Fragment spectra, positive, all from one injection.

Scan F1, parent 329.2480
329.2475 / 1.00 precursor
287.1995 / 0.18 C19H27O2+ (C3H6 lost)
267.2096 / 0.16 C20H27+ (C2H6O2 lost)
259.1682 / 0.15 C17H23O2+ (C5H10 lost)
247.1691 / 0.22 C16H23O2+ (C6H10 lost)
245.1523 / 0.15 C16H21O2+ (C6H12 lost)
233.1528 / 0.14 C15H21O2+ (C7H12 lost)
227.1423 / 0.12 C16H19O+ (C6H14O lost)
223.1458 / 0.22
215.1773 / 0.22
215.1429 / 0.14 C15H19O+ (C7H14O lost)
207.1373 / 0.22 C13H19O2+ (C9H14 lost)
205.1230 / 0.21 C13H17O2+ (C9H16 lost)
201.1612 / 0.25
195.1170 / 0.13
187.1473 / 0.14 C14H19+ (C8H14O2 lost)
175.1480 / 0.22 C13H19+ (C9H14O2 lost)
161.1327 / 0.34 C12H17+ (C10H16O2 lost)
155.0841 / 0.12
149.0960 / 0.15 C10H13O+ (C12H20O lost)
147.1164 / 0.25 C11H15+ (C11H18O2 lost)
145.1009 / 0.22 C11H13+ (C11H20O2 lost)
145.0641 / 0.13 C10H9O+ (C12H24O lost)
135.1170 / 0.41 C10H15+ (C12H18O2 lost)
133.1005 / 0.45 C10H13+ (C12H20O2 lost)
123.1148 / 0.13
121.1009 / 0.34 C9H13+
119.0847 / 0.33 C9H11+
109.1009 / 0.28 C8H13+
107.0852 / 0.29 C8H11+
95.0852 / 0.42 C7H11+
93.0696 / 0.14 C7H9+
81.0693 / 0.59 C6H9+
79.0531 / 0.13
71.0865 / 0.13
67.0535 / 0.17 C5H7+
Result: The ion is C22H33O2+. Confidence 1.00. RT = 6.5 min

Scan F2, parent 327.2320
211.1127 / 0.08 C15H15O+ (C7H16O lost)
199.1492 / 0.08
185.1328 / 0.12 C14H17+ (C8H14O2 lost)
171.1169 / 0.20 C13H15+ (C9H16O2 lost)
166.0764 / 0.11
161.1299 / 0.08
159.1158 / 0.12 C12H15+ (C10H16O2 lost)
157.1016 / 0.19 C12H13+ (C10H18O2 lost)
155.0861 / 0.09 C12H11+ (C10H20O2 lost)
145.1008 / 0.23 C11H13+ (C11H18O2 lost)
144.0894 / 0.11
143.0871 / 0.12
134.1040 / 0.11
133.1002 / 0.24 C10H13+ (C12H18O2 lost)
131.0852 / 0.32 C10H11+ (C12H20O2 lost)
129.0688 / 0.32
120.0882 / 0.15
119.0852 / 0.45 C9H11+
117.0694 / 0.18 C9H9+
116.0617 / 0.08
115.0536 / 0.15 C9H7+
109.0654 / 0.09 C7H9O+
108.0875 / 0.09
106.0712 / 0.10
105.0697 / 0.24 C8H9+
95.0833 / 0.13
93.0702 / 0.17 C7H9+
91.0544 / 1.00 C7H7+
87.0462 / 0.11
81.0686 / 0.21
79.0538 / 0.35 C6H7+
77.0378 / 0.24 C6H5+
71.0857 / 0.08 C5H11+
67.0544 / 0.39 C5H7+
57.0692 / 0.26 C4H9+
55.0548 / 0.33 C4H7+
Result: The ion is C22H31O2+. Confidence 0.92. RT = 6.0 min

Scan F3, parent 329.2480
187.1470 / 0.07 C14H19+ (C8H14O2 lost)
185.1336 / 0.08
183.1152 / 0.09
171.1176 / 0.09 C13H15+ (C9H18O2 lost)
167.0840 / 0.07
161.1320 / 0.07 C12H17+ (C10H16O2 lost)
159.1166 / 0.14 C12H15+ (C10H18O2 lost)
157.0995 / 0.13
147.1150 / 0.16
145.1015 / 0.18 C11H13+ (C11H20O2 lost)
143.0852 / 0.19 C11H11+ (C11H22O2 lost)
141.0693 / 0.08 C11H9+ (C11H24O2 lost)
136.1198 / 0.08
133.1001 / 0.32 C10H13+ (C12H20O2 lost)
131.0849 / 0.56 C10H11+ (C12H22O2 lost)
130.0746 / 0.07
128.0606 / 0.07
121.0999 / 0.09
120.0885 / 0.14
119.0855 / 0.41 C9H11+
117.0691 / 0.32 C9H9+
109.1004 / 0.12 C8H13+
107.0859 / 0.26 C8H11+
105.0698 / 0.61 C8H9+
95.0855 / 0.25 C7H11+
93.0693 / 1.00 C7H9+
91.0543 / 0.42 C7H7+
81.0696 / 0.64 C6H9+
79.0541 / 0.59 C6H7+
77.0378 / 0.08 C6H5+
69.0701 / 0.25 C5H9+
68.0573 / 0.09
67.0540 / 0.58 C5H7+
57.0705 / 0.06 C4H9+
55.0546 / 0.27 C4H7+
55.0186 / 0.11 C3H3O+
Result: The ion is C22H33O2+. Confidence 1.00. RT = 6.4 min

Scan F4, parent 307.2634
291.2091 / 0.11
289.2522 / 0.30 C20H33O+ (H2O lost)
266.1614 / 0.12
263.2377 / 0.34 C18H31O+ (C2H4O lost)
263.1808 / 0.09
215.1828 / 0.15
181.1581 / 0.09 C12H21O+ (C8H14O lost)
165.1282 / 0.10 C11H17O+ (C9H18O lost)
159.1170 / 0.13 C12H15+ (C8H20O2 lost)
153.1264 / 0.15 C10H17O+ (C10H18O lost)
149.1323 / 0.12 C11H17+ (C9H18O2 lost)
148.1194 / 0.15
147.1175 / 0.11 C11H15+ (C9H20O2 lost)
145.1003 / 0.22 C11H13+ (C9H22O2 lost)
138.1340 / 0.25
137.1325 / 0.87 C10H17+ (C10H18O2 lost)
135.1173 / 0.17 C10H15+ (C10H20O2 lost)
135.0437 / 0.10
133.1000 / 0.19
127.1105 / 0.27
123.1164 / 1.00 C9H15+ (C11H20O2 lost)
119.0848 / 0.12 C9H11+ (C11H24O2 lost)
113.0216 / 0.10
109.1015 / 0.55 C8H13+ (C12H22O2 lost)
107.0852 / 0.45 C8H11+
105.0692 / 0.25 C8H9+
101.0602 / 0.12 C5H9O2+
98.1029 / 0.14
95.0847 / 0.17 C7H11+
89.0591 / 0.16
82.0724 / 0.14
81.0696 / 0.66 C6H9+
71.0488 / 0.60 C4H7O+
70.0745 / 0.13
69.0704 / 0.34 C5H9+
67.0551 / 0.13 C5H7+
Result: Ion C20H35O2+, likely [M+H]+ of C20H34O2; structure open. Confidence 0.73. RT = 6.0 min

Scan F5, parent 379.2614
361.2018 / 0.02
352.1695 / 0.02
333.2395 / 0.02
255.1842 / 0.04
250.1880 / 0.02
249.2190 / 0.05
247.2402 / 0.02
229.1559 / 0.03
225.0741 / 0.04
213.1668 / 0.04
209.0492 / 0.05
206.1981 / 0.02
206.0399 / 0.03
200.1478 / 0.02
195.0307 / 0.02
181.1579 / 0.05 C12H21O+ (C7H19O4P lost)
181.1229 / 0.03
163.1115 / 0.06 C11H15O+
156.1074 / 0.03
156.0117 / 0.03
155.0099 / 1.00 C3H8O5P+
145.0491 / 0.03
132.1020 / 0.09
118.0848 / 0.03
110.1029 / 0.04
107.0854 / 0.04
103.0390 / 0.03
98.9837 / 0.64 H4O4P+
93.0679 / 0.03
85.1012 / 0.15 C6H13+
71.0856 / 0.23 C5H11+
70.0645 / 0.03
69.0689 / 0.15 C5H9+
58.0729 / 0.07
57.0693 / 0.52 C4H9+
57.0338 / 0.15 C3H5O+
Result: Ion C19H40O5P+, likely [M+H]+ of C19H39O5P; structure open. Confidence 0.93. RT = 6.6 min

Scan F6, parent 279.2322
265.1566 / 0.07
261.2159 / 0.06
219.2110 / 0.07 C16H27+ (C2H4O2 lost)
181.1235 / 0.06
173.1310 / 0.10
164.1522 / 0.07
159.1168 / 0.14
157.9143 / 0.08
151.1490 / 0.09 C11H19+ (C7H12O2 lost)
149.1318 / 0.25 C11H17+ (C7H14O2 lost)
149.0961 / 0.15 C10H13O+ (C8H18O lost)
139.1107 / 0.07 C9H15O+ (C9H16O lost)
133.0997 / 0.06
132.0896 / 0.07
123.1162 / 0.18 C9H15+ (C9H16O2 lost)
121.1003 / 0.17 C9H13+ (C9H18O2 lost)
119.0844 / 0.09
111.0800 / 0.10 C7H11O+ (C11H20O lost)
109.1011 / 0.32 C8H13+ (C10H18O2 lost)
107.0852 / 0.23 C8H11+ (C10H20O2 lost)
97.0994 / 0.06
95.0853 / 0.74 C7H11+ (C11H20O2 lost)
93.0693 / 0.20 C7H9+ (C11H22O2 lost)
85.0999 / 0.07
85.0654 / 0.18 C5H9O+ (C13H22O lost)
82.0727 / 0.07
81.0699 / 1.00 C6H9+ (C12H22O2 lost)
71.0859 / 0.17 C5H11+
71.0487 / 0.07 C4H7O+
69.0698 / 0.24 C5H9+
68.0577 / 0.18
67.0543 / 0.86 C5H7+
67.0240 / 0.07
57.0698 / 0.06 C4H9+
55.0544 / 0.19 C4H7+
55.0184 / 0.06 C3H3O+
Result: The ion is C18H31O2+. Confidence 1.00. RT = 6.0 min

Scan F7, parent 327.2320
267.2092 / 0.26 C20H27+ (C2H4O2 lost)
180.0924 / 0.26 C14H12+•
171.1164 / 0.14 C13H15+ (C9H16O2 lost)
169.1013 / 0.17 C13H13+ (C9H18O2 lost)
159.1158 / 0.36 C12H15+ (C10H16O2 lost)
157.1005 / 0.15 C12H13+ (C10H18O2 lost)
156.0915 / 0.15
155.0855 / 0.19 C12H11+ (C10H20O2 lost)
153.0699 / 0.17 C12H9+ (C10H22O2 lost)
146.1071 / 0.17
145.1009 / 0.19 C11H13+ (C11H18O2 lost)
143.0853 / 0.42 C11H11+ (C11H20O2 lost)
142.0774 / 0.17 C11H10+•
141.0687 / 0.25
133.1012 / 0.28 C10H13+ (C12H18O2 lost)
132.0901 / 0.26
131.0859 / 1.00 C10H11+ (C12H20O2 lost)
129.0689 / 0.85 C10H9+ (C12H22O2 lost)
128.0619 / 0.14 C10H8+•
120.0881 / 0.17
119.0859 / 0.25 C9H11+
117.0687 / 0.98
115.0547 / 0.31 C9H7+
107.0850 / 0.32 C8H11+
105.0696 / 0.79 C8H9+
95.0857 / 0.17 C7H11+
94.0730 / 0.29
93.0695 / 0.69 C7H9+
91.0544 / 0.80 C7H7+
88.0474 / 0.14
81.0693 / 0.57 C6H9+
79.0541 / 0.58 C6H7+
69.0339 / 0.14 C4H5O+
67.0541 / 0.60 C5H7+
55.0549 / 0.69 C4H7+
55.0190 / 0.17
Result: The ion is C22H31O2+. Confidence 0.98. RT = 5.5 min

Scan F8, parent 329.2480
245.0834 / 0.07
169.0992 / 0.13
167.0853 / 0.08 C13H11+ (C9H22O2 lost)
155.0864 / 0.09 C12H11+ (C10H22O2 lost)
143.0859 / 0.32 C11H11+ (C11H22O2 lost)
141.0690 / 0.12 C11H9+ (C11H24O2 lost)
131.0854 / 0.29 C10H11+ (C12H22O2 lost)
129.0700 / 0.36 C10H9+
128.0604 / 0.12
127.0536 / 0.08 C10H7+
121.0998 / 0.15
119.0841 / 0.07
117.0710 / 0.27
116.0620 / 0.19 C9H8+•
115.0539 / 0.27 C9H7+
106.0777 / 0.07
105.0697 / 0.67 C8H9+
103.0540 / 0.17 C8H7+
95.0838 / 0.27
94.0727 / 0.09
93.0704 / 0.09 C7H9+
92.0582 / 0.24
91.0540 / 1.00 C7H7+
82.0727 / 0.10
81.0693 / 0.17 C6H9+
79.0535 / 0.98 C6H7+
77.0378 / 0.67 C6H5+
75.0429 / 0.11
67.0542 / 0.80 C5H7+
59.0586 / 0.08
59.0492 / 0.10 C3H7O+
57.0688 / 0.10
57.0332 / 0.10 C3H5O+
56.0573 / 0.11
55.0544 / 0.51 C4H7+
55.0165 / 0.18
Result: The ion is C22H33O2+. Confidence 1.00. RT = 6.5 min

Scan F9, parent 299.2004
299.2028 / 0.20 precursor
231.1367 / 0.17 C15H19O2+ (C5H8 lost)
213.1628 / 0.23 C16H21+ (C4H6O2 lost)
201.1276 / 0.20 C14H17O+ (C6H10O lost)
187.1465 / 0.26
185.1333 / 0.19 C14H17+ (C6H10O2 lost)
173.1319 / 0.42 C13H17+ (C7H10O2 lost)
171.1161 / 0.40 C13H15+ (C7H12O2 lost)
167.0847 / 0.19 C13H11+ (C7H16O2 lost)
159.1169 / 0.62 C12H15+ (C8H12O2 lost)
159.0796 / 0.19 C11H11O+ (C9H16O lost)
157.1014 / 0.32 C12H13+ (C8H14O2 lost)
155.0866 / 0.29
149.0936 / 0.23
147.1166 / 0.17 C11H15+ (C9H12O2 lost)
145.1006 / 1.00 C11H13+ (C9H14O2 lost)
143.0849 / 0.33 C11H11+ (C9H16O2 lost)
142.0775 / 0.17 C11H10+•
133.1015 / 0.36 C10H13+ (C10H14O2 lost)
132.0877 / 0.23
131.0856 / 0.52 C10H11+ (C10H16O2 lost)
130.0748 / 0.19
129.0686 / 0.48
121.1010 / 0.39 C9H13+ (C11H14O2 lost)
119.0851 / 0.48 C9H11+ (C11H16O2 lost)
117.0693 / 0.72 C9H9+ (C11H18O2 lost)
107.0861 / 0.57 C8H11+ (C12H16O2 lost)
105.0695 / 0.54 C8H9+ (C12H18O2 lost)
95.0849 / 0.76 C7H11+
93.0700 / 0.69 C7H9+
91.0539 / 0.81 C7H7+
81.0689 / 0.39 C6H9+
79.0544 / 0.69 C6H7+
69.0705 / 0.32 C5H9+
67.0544 / 0.60 C5H7+
55.0544 / 0.23 C4H7+
Result: The ion is C20H27O2+. Confidence 0.99. RT = 5.6 min

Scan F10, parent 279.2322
279.2291 / 0.15 precursor
227.1009 / 0.14
220.2124 / 0.09
219.2069 / 0.13
208.1286 / 0.09
201.0455 / 0.17
177.1246 / 0.09
173.1335 / 0.11
151.1468 / 0.13
149.0965 / 0.15 C10H13O+ (C8H18O lost)
145.1031 / 0.11
137.1305 / 0.15
136.1215 / 0.08
135.1160 / 0.11 C10H15+ (C8H16O2 lost)
131.0836 / 0.13
125.0970 / 0.11 C8H13O+ (C10H18O lost)
122.1031 / 0.10
121.1021 / 0.50 C9H13+ (C9H18O2 lost)
109.1008 / 0.15 C8H13+ (C10H18O2 lost)
107.0843 / 0.39
96.0905 / 0.19
95.0853 / 0.45 C7H11+ (C11H20O2 lost)
93.0688 / 0.08
91.0527 / 0.09
87.0436 / 0.17 C4H7O2+ (C14H24 lost)
85.0924 / 0.11
85.0648 / 0.24 C5H9O+ (C13H22O lost)
83.0855 / 0.37 C6H11+ (C12H20O2 lost)
81.0694 / 1.00 C6H9+ (C12H22O2 lost)
75.0435 / 0.09 C3H7O2+
71.0482 / 0.10 C4H7O+
69.0696 / 0.51 C5H9+
68.0569 / 0.12
67.0539 / 0.61 C5H7+
65.0395 / 0.21
55.0543 / 0.17 C4H7+
Result: The ion is C18H31O2+. Confidence 1.00. RT = 6.1 min

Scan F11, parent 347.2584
347.2582 / 1.00 precursor
319.2614 / 0.22 C21H35O2+ (CO lost)
306.2496 / 0.25
305.2472 / 0.20 C20H33O2+ (C2H2O lost)
263.2032 / 0.10
247.1681 / 0.19 C16H23O2+ (C6H12O lost)
205.1610 / 0.09
203.1417 / 0.08
191.1402 / 0.09
181.1199 / 0.07
177.1258 / 0.12
163.1133 / 0.13
161.0945 / 0.09
151.1101 / 0.21
151.0728 / 0.08
137.0590 / 0.69 C8H9O2+
136.0829 / 0.08
135.1157 / 0.07
135.0787 / 0.09
133.1013 / 0.18 C10H13+
121.0995 / 0.12
119.0849 / 0.19 C9H11+
109.0647 / 0.12 C7H9O+
107.0850 / 0.16 C8H11+
105.0687 / 0.10
96.0886 / 0.09
95.0846 / 0.14 C7H11+
85.0648 / 0.44 C5H9O+
81.0697 / 0.42 C6H9+
80.0565 / 0.09
79.0547 / 0.08 C6H7+
69.0702 / 0.14 C5H9+
67.0548 / 0.08 C5H7+
57.0697 / 0.15 C4H9+
57.0326 / 0.11 C3H5O+
55.0543 / 0.08 C4H7+
Result: The ion is C22H35O3+. Confidence 1.00. RT = 5.8 min

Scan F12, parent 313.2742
269.1179 / 0.09
242.1309 / 0.12
215.1564 / 0.07
213.1264 / 0.08
187.0966 / 0.09
179.0842 / 0.10
175.0524 / 0.07
173.0955 / 0.16
172.1019 / 0.10
171.0895 / 0.10
167.0822 / 0.08
153.0697 / 0.08
145.1008 / 0.12 C11H13+ (C8H24O3 lost)
145.0645 / 0.06
133.0990 / 0.10
129.0636 / 0.10
128.0610 / 0.25
127.0538 / 0.08
117.0683 / 0.14
105.0699 / 0.06 C8H9+
103.0542 / 0.11 C8H7+
97.0644 / 0.09 C6H9O+
95.0848 / 0.18 C7H11+
93.0677 / 0.07
91.0541 / 0.50 C7H7+
81.0689 / 0.07 C6H9+
79.0536 / 0.26 C6H7+
78.9289 / 0.11
77.0381 / 0.18 C6H5+
67.0544 / 0.30 C5H7+
59.0486 / 0.11 C3H7O+
57.9345 / 0.13
57.0698 / 1.00 C4H9+
57.0334 / 0.50 C3H5O+
55.0542 / 0.49 C4H7+
53.0392 / 0.11 C4H5+
Result: The ion is C19H37O3+. Confidence 0.97. RT = 6.3 min

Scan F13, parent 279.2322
211.0986 / 0.07
192.0873 / 0.07
191.0820 / 0.24
154.0756 / 0.11
153.0679 / 0.04
131.0863 / 0.16 C10H11+ (C8H20O2 lost)
117.0677 / 0.12
115.0530 / 0.24
106.0670 / 0.04
92.0577 / 0.10
91.0535 / 0.24 C7H7+ (C11H24O2 lost)
86.0959 / 0.09
83.0488 / 0.20 C5H7O+ (C13H24O lost)
79.0540 / 0.94 C6H7+
78.0408 / 0.40
77.0384 / 0.33 C6H5+
69.0519 / 0.17
68.0560 / 0.41
67.0547 / 1.00 C5H7+
65.0373 / 0.23
57.0704 / 0.22 C4H9+
56.0568 / 0.03
55.0542 / 0.78 C4H7+
55.0377 / 0.11
53.0391 / 0.61 C4H5+
52.0261 / 0.20
51.0234 / 0.38 C4H3+
Result: The ion is C18H31O2+. Confidence 1.00. RT = 6.0 min

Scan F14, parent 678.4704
678.4701 / 0.38 precursor
554.4218 / 0.02
422.3560 / 0.03
367.1971 / 0.02
359.2607 / 0.03
299.1502 / 0.02
285.1161 / 0.03
251.0432 / 0.03
185.1161 / 0.02
185.0763 / 0.04
184.0731 / 1.00 C5H15NO4P+
181.0228 / 0.03
124.9984 / 0.04
89.0592 / 0.04
86.0967 / 0.07 C5H12N+
Result: The ion is C35H69NO9P+. Confidence 0.98. RT = 6.2 min

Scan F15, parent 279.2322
207.0317 / 0.02
150.0267 / 0.02
135.1169 / 0.04 C10H15+ (C8H16O2 lost)
133.1010 / 0.04
131.0856 / 0.09 C10H11+ (C8H20O2 lost)
123.1075 / 0.04
121.1008 / 0.02
119.0852 / 0.04 C9H11+ (C9H20O2 lost)
118.0724 / 0.05
107.0843 / 0.05
105.0713 / 0.05
95.0850 / 0.28 C7H11+ (C11H20O2 lost)
94.0735 / 0.08
93.0694 / 0.20 C7H9+ (C11H22O2 lost)
91.0537 / 0.15 C7H7+ (C11H24O2 lost)
82.0725 / 0.08
81.0697 / 0.95 C6H9+ (C12H22O2 lost)
80.0607 / 0.04
79.0539 / 0.25 C6H7+
77.0380 / 0.05 C6H5+
69.0701 / 0.11 C5H9+
68.0580 / 0.16
67.0544 / 1.00 C5H7+
57.0701 / 0.09 C4H9+
55.0540 / 0.42 C4H7+
55.0186 / 0.04
Result: The ion is C18H31O2+. Confidence 1.00. RT = 5.9 min

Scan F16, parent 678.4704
563.2623 / 0.02
526.2599 / 0.02
271.1790 / 0.02
216.0016 / 0.02
186.0794 / 0.02
185.0748 / 0.06
184.0730 / 1.00 C5H15NO4P+
180.0874 / 0.02
158.9025 / 0.02
126.0010 / 0.03
124.9998 / 0.28 C2H6O4P+
115.9626 / 0.02
113.0949 / 0.02
108.9475 / 0.02
98.9830 / 0.04
95.0858 / 0.02
87.0999 / 0.06
86.0963 / 0.52 C5H12N+
81.0710 / 0.02
71.0723 / 0.04
60.0812 / 0.12 C3H10N+
Result: The ion is C35H69NO9P+. Confidence 0.98. RT = 6.2 min

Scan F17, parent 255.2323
229.1206 / 0.11
214.1343 / 0.04
201.0698 / 0.04
191.1762 / 0.07
163.1474 / 0.07
153.1248 / 0.06
149.1313 / 0.09
149.0575 / 0.04
145.1215 / 0.07 C8H17O2+ (C8H14 lost)
143.0841 / 0.04
139.1111 / 0.05 C9H15O+ (C7H16O lost)
138.0553 / 0.07
137.1302 / 0.05
135.1169 / 0.06 C10H15+ (C6H16O2 lost)
129.0695 / 0.06
125.0960 / 0.07 C8H13O+ (C8H18O lost)
122.1037 / 0.08
121.1011 / 0.26 C9H13+ (C7H18O2 lost)
111.0792 / 0.16
109.1011 / 0.13 C8H13+ (C8H18O2 lost)
107.0857 / 0.05 C8H11+ (C8H20O2 lost)
98.1029 / 0.08
97.1002 / 0.29 C7H13+ (C9H18O2 lost)
95.0859 / 0.06 C7H11+ (C9H20O2 lost)
93.0696 / 0.17 C7H9+ (C9H22O2 lost)
89.0589 / 0.11
85.1005 / 0.08 C6H13+ (C10H18O2 lost)
83.0859 / 0.36 C6H11+ (C10H20O2 lost)
82.0735 / 0.05
81.0699 / 0.16 C6H9+ (C10H22O2 lost)
71.0856 / 0.26 C5H11+ (C11H20O2 lost)
69.0694 / 0.69 C5H9+ (C11H22O2 lost)
67.0548 / 0.11 C5H7+ (C11H24O2 lost)
58.0715 / 0.04
57.0699 / 1.00 C4H9+ (C12H22O2 lost)
55.0540 / 0.16 C4H7+
Result: The ion is C16H31O2+. Class: Fatty Acyls. Confidence 1.00. RT = 6.3 min

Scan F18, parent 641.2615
623.2491 / 0.08 C35H35N4O7+ (H2O lost)
609.2358 / 0.08 C34H33N4O7+ (CH4O lost)
581.2380 / 0.15 C33H33N4O6+ (C2H4O2 lost)
556.2568 / 0.11
555.2544 / 0.57
554.2515 / 1.00
553.2427 / 0.33 C32H33N4O5+ (C3H4O3 lost)
551.2150 / 0.05
550.2172 / 0.10 C29H32N3O8+ (C6H5N lost)
549.2086 / 0.21 C29H31N3O8+•
548.2005 / 0.05 C29H30N3O8+ (C6H7N lost)
540.2307 / 0.10
539.2278 / 0.25 C31H31N4O5+ (C4H6O3 lost)
527.2541 / 0.05
526.2535 / 0.22
526.2179 / 0.08
525.2471 / 0.26
525.2122 / 0.17 C30H29N4O5+ (C5H8O3 lost)
522.2195 / 0.10
521.2186 / 0.13
507.2004 / 0.06
505.2230 / 0.07
497.2404 / 0.05
497.2180 / 0.06
496.2387 / 0.07 C34H30N3O+ (CH7NO7 lost)
495.2391 / 0.20
482.2250 / 0.14 C33H28N3O+ (C2H9NO7 lost)
481.2220 / 0.16
478.1923 / 0.05 C33H24N3O+ (C2H13NO7 lost)
477.1904 / 0.05
461.3604 / 0.09
453.2337 / 0.07
388.1638 / 0.05 C23H22N3O3+
146.9806 / 0.07
71.0858 / 0.10 C5H11+
57.0704 / 0.06 C4H9+
Result: Ion C35H37N4O8+, likely [M+H]+ of C35H36N4O8; structure open. Confidence 0.94. RT = 5.9 min

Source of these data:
Organism: Tunicata
MS platform: 6545 Q-TOF LC/MS
Study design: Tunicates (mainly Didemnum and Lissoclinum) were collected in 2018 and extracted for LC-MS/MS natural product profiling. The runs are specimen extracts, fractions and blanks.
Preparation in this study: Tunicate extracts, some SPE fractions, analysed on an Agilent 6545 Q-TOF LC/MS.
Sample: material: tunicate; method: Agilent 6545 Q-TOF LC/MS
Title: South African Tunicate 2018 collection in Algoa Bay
